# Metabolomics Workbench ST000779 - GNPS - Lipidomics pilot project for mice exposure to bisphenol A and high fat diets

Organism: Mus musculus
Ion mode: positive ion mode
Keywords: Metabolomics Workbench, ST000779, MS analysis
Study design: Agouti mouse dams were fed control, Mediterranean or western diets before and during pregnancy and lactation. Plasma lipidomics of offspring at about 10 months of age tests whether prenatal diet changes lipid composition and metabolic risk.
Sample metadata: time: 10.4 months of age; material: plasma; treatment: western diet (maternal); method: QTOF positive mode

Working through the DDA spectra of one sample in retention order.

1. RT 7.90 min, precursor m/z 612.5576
strong (>30%): 313.274 [C19H37O3+] 339.290 [C21H39O3+] 577.519 [C37H69O4+ loss of H2O + NH3]
medium (5-30%): 595.531 [C37H71O5+ loss of NH3] 612.556 [precursor]
weak (<5%): 95.087 135.118 239.238 247.242 257.249 265.254 312.292 338.225 575.697 604.605
Identity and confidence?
Fragments are those of a diacylglycerol. Mass fits DG 16:0_18:1, C37H70O5, as [M+NH4]+.

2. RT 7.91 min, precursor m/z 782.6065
strong (>30%): 617.511 641.586 [C43H77O3+] 766.656
medium (5-30%): 184.073 [C5H15NO4P+] 264.269 [C18H34N+] 630.623 [C42H80NO2+] 723.493
weak (<5%): 337.277 577.518 586.594 [C40H76NO+] 599.501 604.604 765.563 780.125
What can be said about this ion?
Ion formula C45H85NO7P+; adduct and structure open. Likely class: Glycerophospholipids. Confidence 0.94.

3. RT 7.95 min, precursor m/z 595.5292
strong (>30%): 313.275 [C19H37O3+] 339.291 [C21H39O3+] 577.520 [C37H69O4+ loss of H2O] 595.531 [precursor]
medium (5-30%): 551.502 [C35H67O4+ loss of C2H4O] 593.504
weak (<5%): 217.017 239.239 247.240 257.247 264.269 265.257 401.193 411.048
What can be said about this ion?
Ion formula C37H71O5+; adduct and structure open. Likely class: Glycerolipids. Confidence 1.00.

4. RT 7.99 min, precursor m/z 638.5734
strong (>30%): 339.290 [C21H39O3+] 603.534 [C39H71O4+ loss of H2O + NH3] 638.572 [precursor]
medium (5-30%): 621.545 [C39H73O5+ loss of NH3]
weak (<5%): 247.242 265.253 338.225 601.539 601.631 633.486
What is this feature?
Fragments are those of a diacylglycerol. Mass fits DG 18:1_18:1, C39H72O5, as [M+NH4]+.

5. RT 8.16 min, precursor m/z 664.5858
strong (>30%): 339.289 [C21H39O3+] 616.178 629.551 [C41H73O4+ loss of H2O + NH3] 664.590 [precursor]
medium (5-30%): 337.274 [C21H37O3+] 365.307 [C23H41O3+] 367.322 [C23H43O3+] 557.165 647.557
weak (<5%): 264.270 273.257 291.268 395.264 496.265 498.150 552.333 608.392 615.587 616.575 646.583 646.613 662.488
Identity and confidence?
DG 38:3, C41H74O5, [M+NH4]+; diacylglycerol by its class-specific fragments.

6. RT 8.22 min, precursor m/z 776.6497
strong (>30%): 184.073 [C5H15NO4P+] 734.587 776.655 [precursor]
medium (5-30%): 593.590 [C39H77O3+] 605.513 725.399 725.552
weak (<5%): 411.046 449.002 565.520 [C36H69O4+] 605.324 605.459 [C33H66O7P+] 616.180 621.043 627.271 635.628 665.005 716.458 725.014 725.622 734.429 734.661
Best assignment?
Level 3: PC O-36:0 | C44H90NO7P | [M+H]+.

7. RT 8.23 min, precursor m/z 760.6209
strong (>30%): 619.604 [C41H79O3+] 721.598
medium (5-30%): 184.072 [C9H12O4+•]
weak (<5%): 308.295 580.537 721.489
Which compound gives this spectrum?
Ion formula C43H87NO7P+; adduct and structure open. Likely class: Glycerophospholipids. Confidence 0.96.

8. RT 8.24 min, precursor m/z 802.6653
strong (>30%): 760.604 802.673 [precursor]
medium (5-30%): 184.073 [C9H12O4+•] 619.603 [C41H79O3+]
weak (<5%): 185.075 393.036 721.596 [C44H82O5P+ loss of C2H11NO2] 749.470 800.133
Best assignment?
ether phosphatidylcholine; PC O-38:1; C46H92NO7P; [M+H]+.

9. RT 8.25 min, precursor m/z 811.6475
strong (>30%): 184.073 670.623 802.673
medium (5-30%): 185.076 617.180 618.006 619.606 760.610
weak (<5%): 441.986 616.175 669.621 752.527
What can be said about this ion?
Unassigned.

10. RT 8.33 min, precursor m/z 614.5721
strong (>30%): 313.274 [C19H37O3+] 341.306 [C21H41O3+] 579.535 [C37H71O4+ loss of H2O + NH3]
medium (5-30%): 597.547 [C37H73O5+ loss of NH3] 614.573 [precursor]
weak (<5%): 239.238 257.249 267.269 285.279 340.234 577.708 603.556
What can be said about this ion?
Head-group and chain ions give diacylglycerol: DG 16:0_18:0, C37H72O5, [M+NH4]+. Branching and the place of the chain on the backbone are not determined.

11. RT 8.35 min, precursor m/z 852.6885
strong (>30%): 852.688 [precursor]
medium (5-30%): 184.073 [C5H15NO4P+] 681.605
weak (<5%): 341.306 [C21H41O3+] 415.343 607.569 [C39H75O4+] 669.637 716.642 793.630 849.991
Annotation?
ether phosphatidylcholine; PC O-42:4; C50H94NO7P; [M+H]+.

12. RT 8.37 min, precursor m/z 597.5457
strong (>30%): 579.535 [C37H71O4+ loss of H2O]
medium (5-30%): 313.275 [C19H37O3+] 341.306 [C21H41O3+] 581.542
weak (<5%): 239.238 577.705
Best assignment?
Ion C37H73O5+, likely [M+H]+ of C37H72O5; structure open. Likely class: Glycerolipids. Confidence 1.00.

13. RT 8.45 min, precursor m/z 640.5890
strong (>30%): 605.551 [C39H73O4+ loss of H2O + NH3]
medium (5-30%): 339.291 [C21H39O3+] 341.306 [C21H41O3+] 630.621 640.589 [precursor]
weak (<5%): 264.270 [C18H34N+] 603.642 612.610 623.562
Annotation?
Ion C39H78NO5+, likely [M+NH4]+ of C39H74O5; structure open. Likely class: Glycerolipids. Confidence 0.99.

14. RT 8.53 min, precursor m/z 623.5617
strong (>30%): 605.552 [C39H73O4+ loss of H2O]
medium (5-30%): 339.291 [C21H39O3+] 341.306 [C21H41O3+] 623.562 [precursor]
weak (<5%): 265.253 267.269
Best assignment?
Ion formula C39H75O5+; adduct and structure open. Likely class: Glycerolipids. Confidence 1.00.

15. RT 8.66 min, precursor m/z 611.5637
strong (>30%): 593.552 [C38H73O4+ loss of H2O]
medium (5-30%): 327.292 [C20H39O3+] 341.306 [C21H41O3+]
weak (<5%): 307.296
Identity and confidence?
Best ion formula, uncertain: C38H75O5+.

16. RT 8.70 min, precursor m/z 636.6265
strong (>30%): 264.270 [C18H34N+] 618.622 [C41H80NO2+ loss of H2O]
medium (5-30%): 250.254 [C17H32N+] 600.612 [C41H78NO+ loss of 2 H2O] 636.632 [precursor]
weak (<5%): 252.271 282.281 [C18H36NO+] 354.374 441.989 588.612 618.529
Which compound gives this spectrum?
ceramide; Cer 18:1;O2/23:0; C41H81NO3; [M+H]+.

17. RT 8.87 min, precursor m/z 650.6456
strong (>30%): 264.269 [C18H34N+] 632.634 [C42H82NO2+ loss of H2O]
medium (5-30%): 282.279 [C18H36NO+] 610.578 614.624 [C42H80NO+ loss of 2 H2O] 650.639 [precursor]
weak (<5%): 252.269 342.310 343.312 368.388 602.622 608.570 609.568
Best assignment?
Head-group and chain ions give ceramide: Cer 18:1;O2/24:0, C42H83NO3, [M+H]+. Double-bond positions are not determined.

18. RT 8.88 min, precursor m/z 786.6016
strong (>30%): 786.602 [precursor]
medium (5-30%): 184.073 [C5H15NO4P+] 672.626 683.628
weak (<5%): 663.532 665.600 665.667 682.672 683.514 [C43H72O4P+] 726.522 [C41H75O8P+•]
Annotation?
Lipid: PC 36:2 (C44H84NO8P, [M+H]+).

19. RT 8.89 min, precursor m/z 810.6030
strong (>30%): 786.603 810.602 [precursor]
medium (5-30%): 184.073 [C5H15NO4P+] 616.175
weak (<5%): 627.533 672.631 [C44H82NO3+] 683.630 726.523 [C44H73NO5P+ loss of C2H12O3] 751.519 786.480 808.038
What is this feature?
PC 38:4, C46H84NO8P, [M+H]+; phosphatidylcholine by its class-specific fragments.

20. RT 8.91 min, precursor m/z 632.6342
strong (>30%): 264.270 [C18H34N+] 632.633 [precursor]
medium (5-30%): 607.569 610.579 614.625 [C42H80NO+ loss of H2O]
weak (<5%): 252.269 [C17H34N+] 282.280 [C18H36NO+] 368.389 602.624 [C41H80NO+ loss of CH2O] 630.640
What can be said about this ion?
Ion formula C42H82NO2+; adduct and structure open. Likely class: Sphingolipids. Confidence 0.92.

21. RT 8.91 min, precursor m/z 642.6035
strong (>30%): 341.306 [C21H41O3+] 607.566 [C39H75O4+ loss of H2O + NH3]
medium (5-30%): 625.578 [C39H77O5+ loss of NH3] 642.605 [precursor]
weak (<5%): 267.269 605.651 608.607 632.629
What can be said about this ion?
Head-group and chain ions give diacylglycerol: DG 18:0_18:0, C39H76O5, [M+NH4]+.

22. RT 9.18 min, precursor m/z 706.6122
strong (>30%): 369.353 [C27H45+]
medium (5-30%): 303.232 [C20H31O2+] 367.338 [C27H43+] 671.579 [C47H75O2+ loss of H2O + NH3] 706.614 [precursor]
weak (<5%): 147.117 161.133 175.148 203.180 215.181 233.227 243.212 247.244 257.227 259.243 287.277 385.347 688.608
Best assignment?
[M+NH4]+ of CE 20:4;O, C47H76O3. Confidence 0.99.

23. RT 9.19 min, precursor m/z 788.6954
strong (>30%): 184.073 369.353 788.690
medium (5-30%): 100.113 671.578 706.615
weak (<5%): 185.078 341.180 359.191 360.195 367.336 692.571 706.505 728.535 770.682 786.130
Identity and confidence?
No annotation.

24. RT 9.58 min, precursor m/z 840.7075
strong (>30%): 840.710 [precursor]
medium (5-30%): 519.442 [C33H59O4+] 543.441 [C35H59O4+] 569.457 [C37H61O4+] 573.489 [C37H65O4+] 823.683 [C53H91O6+ loss of NH3]
weak (<5%): 337.276 [C21H37O3+] 545.459 [C35H61O4+] 547.473 571.473 597.489 [C39H65O4+] 599.504 [C39H67O4+] 623.505 [C41H67O4+] 647.037 703.625 [C45H83O5+] 720.590 763.507 775.546 780.612 782.570 793.555 805.675
What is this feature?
[M+NH4]+ of TG 50:6, C53H90O6 (rule-based lipid annotation).

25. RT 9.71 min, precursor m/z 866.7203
strong (>30%): 866.726 [precursor]
medium (5-30%): 545.457 [C35H61O4+] 569.457 [C37H61O4+] 599.504 [C39H67O4+] 849.700 [C55H93O6+ loss of NH3]
weak (<5%): 287.237 [C20H31O+] 337.274 [C21H37O3+] 339.290 [C21H39O3+] 519.441 [C33H59O4+] 521.457 [C33H61O4+] 547.473 [C35H63O4+] 567.441 [C37H59O4+] 571.472 [C37H63O4+] 573.489 [C37H65O4+] 595.474 [C39H63O4+] 597.490 [C39H65O4+] 601.519 [C39H69O4+] 621.490 [C41H65O4+] 623.504 [C41H67O4+] 625.520 [C41H69O4+] 831.686 [C55H91O5+ loss of H2O + NH3] 863.985
Best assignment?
triacylglycerol; TG 52:7; C55H92O6; [M+NH4]+.
